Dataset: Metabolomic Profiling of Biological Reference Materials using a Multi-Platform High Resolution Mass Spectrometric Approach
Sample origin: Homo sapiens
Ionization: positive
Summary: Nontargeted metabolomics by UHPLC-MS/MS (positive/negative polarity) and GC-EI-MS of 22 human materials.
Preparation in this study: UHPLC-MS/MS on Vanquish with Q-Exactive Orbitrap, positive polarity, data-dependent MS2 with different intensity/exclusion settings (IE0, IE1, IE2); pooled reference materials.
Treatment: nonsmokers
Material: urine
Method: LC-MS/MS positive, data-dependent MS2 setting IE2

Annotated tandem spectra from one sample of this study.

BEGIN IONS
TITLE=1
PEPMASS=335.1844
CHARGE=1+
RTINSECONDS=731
81.070 6 C6H9+
95.085 5 C7H11+
97.101 6 C7H13+
107.086 3
109.101 6 C8H13+
121.101 4
123.117 8 C9H15+
126.022 2
131.085 2
133.101 4
133.902 2
138.928 2
151.111 8 C10H15O+ (loss of C9H12O4)
167.070 3
181.086 6 C10H13O3+ (loss of C9H14O2)
197.080 100 C10H13O4+ (loss of C9H14O)
201.053 3
202.058 7
205.085 5 C12H13O3+ (loss of C7H14O2)
209.081 10 C11H13O4+ (loss of C8H14O)
221.080 5 C12H13O4+ (loss of C7H14O)
221.116 3
235.095 5 C13H15O4+ (loss of C6H12O)
237.112 5 C13H17O4+ (loss of C6H10O)
267.098 6
271.206 3
285.149 6
294.144 5
299.200 3
303.159 9 C18H23O4+ (loss of CH4O)
317.175 19 C19H25O4+ (loss of H2O)
335.184 34 C19H27O5+ precursor
END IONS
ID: Composition C19H27O5+; not identified further.

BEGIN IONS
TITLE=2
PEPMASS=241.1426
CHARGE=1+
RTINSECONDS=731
55.054 9 C4H7+ (loss of C9H14O4)
67.054 14 C5H7+ (loss of C8H14O4)
69.070 10 C5H9+ (loss of C8H12O4)
79.054 10 C6H7+ (loss of C7H14O4)
81.070 18 C6H9+ (loss of C7H12O4)
83.085 9 C6H11+ (loss of C7H10O4)
85.028 34 C4H5O2+ (loss of C9H16O2)
91.054 11 C7H7+ (loss of C6H14O4)
93.070 19 C7H9+ (loss of C6H12O4)
95.085 68 C7H11+ (loss of C6H10O4)
97.065 10 C6H9O+ (loss of C7H12O3)
111.045 10 C6H7O2+ (loss of C7H14O2)
111.080 14 C7H11O+ (loss of C6H10O3)
113.059 15 C6H9O2+ (loss of C7H12O2)
121.101 19 C9H13+ (loss of C4H8O4)
135.117 23 C10H15+ (loss of C3H6O4)
145.101 11 C11H13+ (loss of C2H8O4)
159.102 14 C8H15O3+ (loss of C5H6O)
159.116 31 C12H15+ (loss of CH6O4)
163.076 9 C10H11O2+ (loss of C3H10O2)
163.111 9 C11H15O+ (loss of C2H6O3)
163.148 13 C12H19+ (loss of CH2O4)
164.079 10
177.127 25 C12H17O+ (loss of CH2O2 + H2O)
177.163 19
181.086 100 C10H13O3+ (loss of C3H8O)
181.122 32 C11H17O2+ (loss of C2H4O2)
187.148 12
195.138 50 C12H19O2+ (loss of CH2O2)
196.096 8
205.122 20 C13H17O2+ (loss of 2 H2O)
205.159 17
206.126 46
223.132 35 C13H19O3+ (loss of H2O)
223.169 17
241.140 50
END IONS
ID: Composition C13H21O4+; not identified further.

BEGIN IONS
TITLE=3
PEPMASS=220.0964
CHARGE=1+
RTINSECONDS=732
91.054 7 C7H7+ (loss of C5H7NO3)
115.054 2
144.080 2
145.065 75 C10H9O+ (loss of C2H5NO2)
174.091 24 C11H12NO+ (loss of CH2O2)
202.130 3
220.096 100 C12H14NO3+ precursor
END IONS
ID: Composition C12H14NO3+; not identified further.

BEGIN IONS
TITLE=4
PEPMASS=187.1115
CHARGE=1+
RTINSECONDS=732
55.055 2 C4H7+ (loss of C9H8O)
83.085 4 C6H11+ (loss of C7H4O)
88.021 23
89.933 1
91.054 3 C7H7+ (loss of C6H8O)
105.070 2 C8H9+ (loss of C5H6O)
117.070 27 C9H9+ (loss of C4H6O)
120.849 2
131.085 8 C10H11+ (loss of C3H4O)
143.085 3 C11H11+ (loss of C2H4O)
145.065 19 C10H9O+ (loss of C3H6)
145.101 13 C11H13+ (loss of C2H2O)
158.073 2
159.080 12 C11H11O+ (loss of C2H4)
159.117 49 C12H15+ (loss of CO)
169.064 1
169.101 8 C13H13+ (loss of H2O)
172.088 10 C12H12O+•
187.111 100 C13H15O+ precursor
END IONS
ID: Composition C13H15O+; not identified further.

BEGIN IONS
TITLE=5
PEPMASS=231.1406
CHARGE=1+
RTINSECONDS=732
55.054 4 C4H7+ (loss of C8H16O2S)
57.034 8 C3H5O+ (loss of C9H18OS)
57.070 7 C4H9+ (loss of C8H14O2S)
61.011 46 C2H5S+ (loss of C10H18O2)
67.054 5 C5H7+ (loss of C7H16O2S)
69.070 55 C5H9+ (loss of C7H14O2S)
71.049 7 C4H7O+ (loss of C8H16OS)
71.085 3
73.028 6 C3H5O2+ (loss of C9H18S)
79.054 6 C6H7+ (loss of C6H16O2S)
81.070 16 C6H9+ (loss of C6H14O2S)
83.049 4
83.085 12 C6H11+ (loss of C6H12O2S)
87.080 2
93.070 17 C7H9+ (loss of C5H14O2S)
95.085 21 C7H11+ (loss of C5H12O2S)
97.065 27 C6H9O+ (loss of C6H14OS)
101.060 3
107.085 21 C8H11+ (loss of C4H12O2S)
109.101 11 C8H13+ (loss of C4H10O2S)
111.080 9 C7H11O+ (loss of C5H12OS)
111.117 17 C8H15+ (loss of C4H8O2S)
115.075 4 C6H11O2+ (loss of C6H12S)
125.132 2
135.117 100 C10H15+ (loss of C2H8O2S)
143.089 8 C8H15S+ (loss of C4H8O2)
153.127 81 C10H17O+ (loss of C2H6OS)
171.138 15 C10H19O2+ (loss of C2H4S)
185.096 3
231.140 14 C12H23O2S+ precursor
END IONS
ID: Composition C12H23O2S+; not identified further.

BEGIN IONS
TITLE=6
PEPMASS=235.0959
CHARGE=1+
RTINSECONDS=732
81.070 29 C6H9+ (loss of C7H6O4)
92.081 17
93.070 16 C7H9+ (loss of C6H6O4)
95.085 34 C7H11+ (loss of C6H4O4)
105.070 27 C8H9+ (loss of C5H6O4)
107.085 24 C8H11+ (loss of C5H4O4)
109.064 16 C7H9O+ (loss of C6H6O3)
119.086 37 C9H11+ (loss of C4H4O4)
121.065 28 C8H9O+ (loss of C5H6O3)
121.101 33 C9H13+ (loss of C4H2O4)
123.080 22 C8H11O+ (loss of C5H4O3)
133.101 28 C10H13+ (loss of C3H2O4)
135.117 21 C10H15+ (loss of C3O4)
137.058 14
147.080 15 C10H11O+ (loss of C3H4O3)
147.117 32 C11H15+ (loss of C2O4)
157.101 18 C12H13+ (loss of CH2O4)
161.132 34
165.091 50 C10H13O2+ (loss of C3H2O2)
171.080 100 C12H11O+ (loss of CH2O2 + H2O)
171.116 29
173.132 15
175.111 39
175.148 40
179.071 16
179.106 28 C11H15O2+ (loss of C2O2)
189.091 40 C12H13O2+ (loss of CH2O2)
189.127 46
189.163 47
193.122 27
199.148 17
217.086 39 C13H13O3+ (loss of H2O)
217.122 77
217.158 79
217.194 21
235.097 59 C13H15O4+ precursor
END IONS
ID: Composition C13H15O4+; not identified further.

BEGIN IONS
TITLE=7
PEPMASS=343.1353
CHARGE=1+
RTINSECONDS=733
128.007 5
161.133 5
167.070 5 C9H11O3+ (loss of C5H13NaO5)
167.104 23 C8H16NaO2+ (loss of C6H8O6)
181.010 16 C6H6NaO5+ (loss of C8H18O3)
185.115 5 C8H18NaO3+ (loss of C6H6O5)
186.201 5
199.021 100 C6H8NaO6+ (loss of C8H16O2)
219.243 4
279.090 9
297.101 25
END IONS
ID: C14H24NaO8+; most likely C14H24O8 as [M+Na]+. No structure assigned. Likely class: Organooxygen compounds.
Possible structures for C14H24O8 [M+Na]+ (probability): Valproic acid acyl-glucuronide, CCCC(CCC)C(=O)OC1OC(C(=O)O)C(O)C(O)C1O (16%); Octanoylglucuronide, CCCCCCCC(=O)OC1OC(C(=O)O)C(O)C(O)C1O (4%); CCCCC(CC)C(=O)OC1OC(C(=O)O)C(O)C(O)C1O (4%); not listed (76%)

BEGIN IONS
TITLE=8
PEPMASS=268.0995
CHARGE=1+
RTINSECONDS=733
56.050 18 C3H6N+
61.011 5 C2H5S+
91.054 39 C7H7+ benzyl/tropylium
102.055 3 C4H8NO2+ (loss of C9H10OS)
104.053 83 C4H10NS+ (loss of C9H8O3)
133.032 20 C5H9O2S+ (*C(CCSC)C(=O)O)
136.061 3
150.058 94 C5H12NO2S+ (*NC(CCSC)C(=O)O)
174.091 15 C11H12NO+ (loss of C2H6O2S)
220.096 51 C12H14NO3+ (loss of CH4S)
222.094 16 C12H16NOS+ (loss of CH2O2)
225.968 4
250.089 2
268.099 100 C13H18NO3S+ precursor
END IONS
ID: Level 2: C13H17NO3S | [M+H]+ | CSCCC(NC(=O)Cc1ccccc1)C(=O)O

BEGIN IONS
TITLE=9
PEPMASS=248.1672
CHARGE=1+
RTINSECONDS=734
61.011 16 C2H5S+ (loss of C10H21NO2)
69.070 8 C5H9+ (loss of C7H17NO2S)
81.070 5 C6H9+ (loss of C6H17NO2S)
83.085 3
93.070 3
95.085 5 C7H11+ (loss of C5H15NO2S)
97.065 8 C6H9O+ (loss of C6H17NOS)
107.085 4
109.101 3
111.081 3
111.117 4 C8H15+ (loss of C4H11NO2S)
115.075 3
135.117 40 C10H15+ (loss of C2H11NO2S)
143.089 4 C8H15S+ (loss of C4H11NO2)
153.127 77 C10H17O+ (loss of C2H9NOS)
171.138 19 C10H19O2+ (loss of C2H7NS)
231.141 100 C12H23O2S+ (loss of NH3)
248.167 4 C12H26NO2S+ precursor
END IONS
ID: Composition C12H26NO2S+; not identified further.

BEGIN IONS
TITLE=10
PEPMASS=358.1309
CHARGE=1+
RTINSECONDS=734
86.096 30 C5H12N+
278.174 100 C16H24NO3+ (loss of SO3)
358.131 20 C16H24NO6S+ precursor
END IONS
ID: C16H24NO6S+; most likely C16H23NO6S as [M+H]+. No structure assigned.
Possible structures for C16H23NO6S [M+H]+ (probability): Desmethyltetrahydropiperine sulfate, O=C(CCCCc1ccc(O)c(OS(=O)(=O)O)c1)N1CCCCC1 (50%); O=C(CCCCc1ccc(OS(=O)(=O)O)c(O)c1)N1CCCCC1 (in silico) (3%); not listed (47%)

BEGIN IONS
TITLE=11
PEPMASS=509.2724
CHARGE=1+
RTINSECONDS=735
133.101 2
141.018 3
187.112 5 C13H15O+
197.132 3
215.143 4
227.179 3
255.211 5 C19H27+
269.225 6 C20H29+
273.221 5 C19H29O+
279.210 28 C21H27+
297.221 50 C21H29O+
315.231 100 C21H31O2+ (loss of C6H10O7)
333.168 3
333.203 14
333.242 48 C21H33O3+ (loss of C6H8O6)
509.270 2 C27H41O9+ precursor
END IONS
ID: Composition C27H41O9+; not identified further. Likely class: Steroids and steroid derivatives.

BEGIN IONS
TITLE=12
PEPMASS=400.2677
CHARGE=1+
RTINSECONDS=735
60.081 9 C3H10N+
67.090 1
69.070 1 C5H9+
83.085 1 C6H11+
85.028 13 C4H5O2+
92.079 2
95.085 2 C7H11+
107.049 10 C7H7O+
109.101 2 C8H13+
119.085 3 C9H11+
121.101 1 C9H13+
123.080 1 C8H11O+
137.096 2 C9H13O+
161.133 3 C12H17+
175.148 5 C13H19+
185.132 4 C14H17+
197.154 2 C12H21O2+
203.143 5 C14H19O+ (loss of C7H19NO5)
221.153 18 C14H21O2+ (loss of C7H17NO4)
221.747 2
224.132 2
224.169 2
239.091 1
239.164 3 C14H23O3+ (loss of C7H15NO3)
296.073 2
323.185 5 C18H27O5+ (loss of C3H11NO)
400.268 100 C21H38NO6+ precursor
END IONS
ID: [M+H]+ of CAR 14:2;O2, C21H37NO6 (rule-based lipid annotation).
